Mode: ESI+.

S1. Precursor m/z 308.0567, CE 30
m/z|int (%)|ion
93.0700|5|C7H9+
107.0494|10|C7H7O+
114.0664|7|
139.0242|58|
152.0320|100|C5H7NNaO3+
184.0041|14|C5H7NNaO3S+
201.0069|32|
-> C12H15NNaO5S+; most likely C12H15NO5S as [M+Na]+. No structure assigned. Class: Carboxylic acids and derivatives. Estimated probability 0.96.

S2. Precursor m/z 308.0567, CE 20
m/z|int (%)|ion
139.0243|4|
152.0321|100|C5H7NNaO3+
184.0041|8|C5H7NNaO3S+
201.0069|14|
308.0568|4|precursor
-> C12H15NNaO5S+; most likely C12H15NO5S as [M+Na]+. No structure assigned. Class: Carboxylic acids and derivatives. Estimated probability 0.99.
Structure candidates for C12H15NO5S [M+Na]+, most likely first: 0.07 CC(=O)NC(C[S+]([O-])Cc1ccccc1O)C(=O)O (in silico); 0.07 CC(=O)NC(CS(=O)Cc1cccc(O)c1)C(=O)O; 0.86 other

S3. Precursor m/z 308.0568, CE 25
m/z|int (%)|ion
93.0702|6|C7H9+
139.0243|19|
151.1120|4|C10H15O+
152.0321|100|C5H7NNaO3+
184.0042|11|C5H7NNaO3S+
195.1131|6|
201.0069|23|
248.0094|5|
-> C12H15NNaO5S+; most likely C12H15NO5S as [M+Na]+. No structure assigned. Class: Carboxylic acids and derivatives. Estimated probability 0.95.

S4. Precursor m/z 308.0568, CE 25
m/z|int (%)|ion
139.0243|18|
152.0321|100|C5H7NNaO3+
184.0042|11|C5H7NNaO3S+
201.0070|21|
-> C12H15NNaO5S+; most likely C12H15NO5S as [M+Na]+. No structure assigned. Class: Carboxylic acids and derivatives. Estimated probability 0.99.
Structure candidates for C12H15NO5S [M+Na]+, most likely first: 0.07 CC(=O)NC(C[S+]([O-])Cc1ccccc1O)C(=O)O (in silico); 0.07 CC(=O)NC(CS(=O)Cc1cccc(O)c1)C(=O)O; 0.86 other

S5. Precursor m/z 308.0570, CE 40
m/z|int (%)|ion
55.0543|5|C4H7+
70.0655|4|C4H8N+
81.0700|10|C6H9+
83.0492|7|C5H7O+
90.8993|4|
93.0702|29|C7H9+
95.0856|5|C7H11+
96.0808|10|C6H10N+
98.0602|4|C5H8NO+
105.0702|10|C8H9+
107.0495|39|C7H7O+
107.0858|9|C8H11+
109.1015|6|C8H13+
110.0715|4|
114.0661|7|
121.1012|4|C9H13+
123.1171|5|C9H15+
133.0751|4|
133.1013|8|C10H13+
139.0243|100|
152.0323|23|C5H7NNaO3+
201.0065|12|
210.1114|4|
218.9051|4|
226.8413|4|
245.9935|5|
248.0096|10|
250.9129|5|
-> C12H15NNaO5S+; most likely C12H15NO5S as [M+Na]+. No structure assigned. Class: Carboxylic acids and derivatives. Estimated probability 0.96.

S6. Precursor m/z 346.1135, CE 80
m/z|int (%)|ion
55.0542|6|C4H7+
56.9649|84|
68.0493|10|
70.0651|15|
71.0127|8|C3H3O2+
72.9372|6|
73.0284|15|C3H5O2+
79.0545|36|C6H7+
80.0495|11|
81.0574|8|
83.0491|6|C5H7O+
84.0808|8|
85.0284|20|C4H5O2+
86.0965|5|
90.9477|14|
91.0543|10|C7H7+
95.0130|26|C5H3O2+
95.0490|19|C6H7O+
96.0810|23|
107.0493|100|C7H7O+
113.0232|6|C5H5O3+
116.9660|15|
119.0014|5|
122.0600|15|
124.0757|11|
178.9791|10|
313.9946|5|
331.1579|5|
-> Composition C14H20NO9+; not identified further. Estimated probability 0.93.

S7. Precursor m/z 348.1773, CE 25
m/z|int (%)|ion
86.0968|20|C5H12N+
120.0659|6|C4H10NO3+
172.0970|5|C8H14NO3+
201.1239|100|C9H17N2O3+
203.0233|8|
216.0861|8|C9H14NO5+
220.9959|5|
229.1186|7|C10H17N2O4+
-> C14H26N3O7+; most likely C14H25N3O7 as [M+H]+. No structure assigned. Estimated probability 0.90.
Structure candidates for C14H25N3O7 [M+H]+, most likely first: 0.18 Asp-Leu-Thr, CC(C)CC(NC(=O)C(N)CC(=O)O)C(=O)NC(C(=O)O)C(C)O; 0.13 Asp-Ile-Thr, CCC(C)C(NC(=O)C(N)CC(=O)O)C(=O)NC(C(=O)O)C(C)O; 0.69 other

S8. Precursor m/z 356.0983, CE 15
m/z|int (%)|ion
180.0659|100|C9H10NO3+
356.0981|96|precursor
-> Ion formula probably C15H18NO9+. Class: Organooxygen compounds. Estimated probability 0.78.

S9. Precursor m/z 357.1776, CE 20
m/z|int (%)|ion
84.0446|4|C4H6NO+
115.0505|4|C4H7N2O2+
129.0659|8|C5H9N2O2+
147.0765|5|C5H11N2O3+
155.1182|10|C8H15N2O+
180.0661|12|C9H10NO3+
181.0693|15|
181.0974|7|C9H13N2O2+
181.1334|4|C10H17N2O+
182.0816|8|C9H12NO3+
183.1132|100|C9H15N2O2+
211.1082|11|C10H15N2O3+
214.0391|8|
228.1348|25|C10H18N3O3+
229.0390|7|
232.0499|4|
242.0785|4|
312.1564|24|C14H22N3O5+ loss of CH3NO
339.1666|4|C15H23N4O5+ loss of H2O
340.1506|5|C15H22N3O6+ loss of NH3
357.1744|13|precursor
-> Ion formula probably C15H25N4O6+. Estimated probability 0.81.

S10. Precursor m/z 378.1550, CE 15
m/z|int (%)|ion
202.0476|6|C8H10O6+•
202.0978|2|
202.1227|28|C13H16NO+
378.1547|100|precursor
-> Composition C19H24NO7+; not identified further. Estimated probability 0.93.

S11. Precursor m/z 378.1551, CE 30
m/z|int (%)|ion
202.1229|100|C13H16NO+
378.1548|5|precursor
-> Composition C19H24NO7+; not identified further. Estimated probability 0.93.

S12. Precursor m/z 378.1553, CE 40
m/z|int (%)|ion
202.1229|100|C13H16NO+
-> Composition C19H24NO7+; not identified further. Estimated probability 0.93.

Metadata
Species named by the depositors: Homo sapiens
Project: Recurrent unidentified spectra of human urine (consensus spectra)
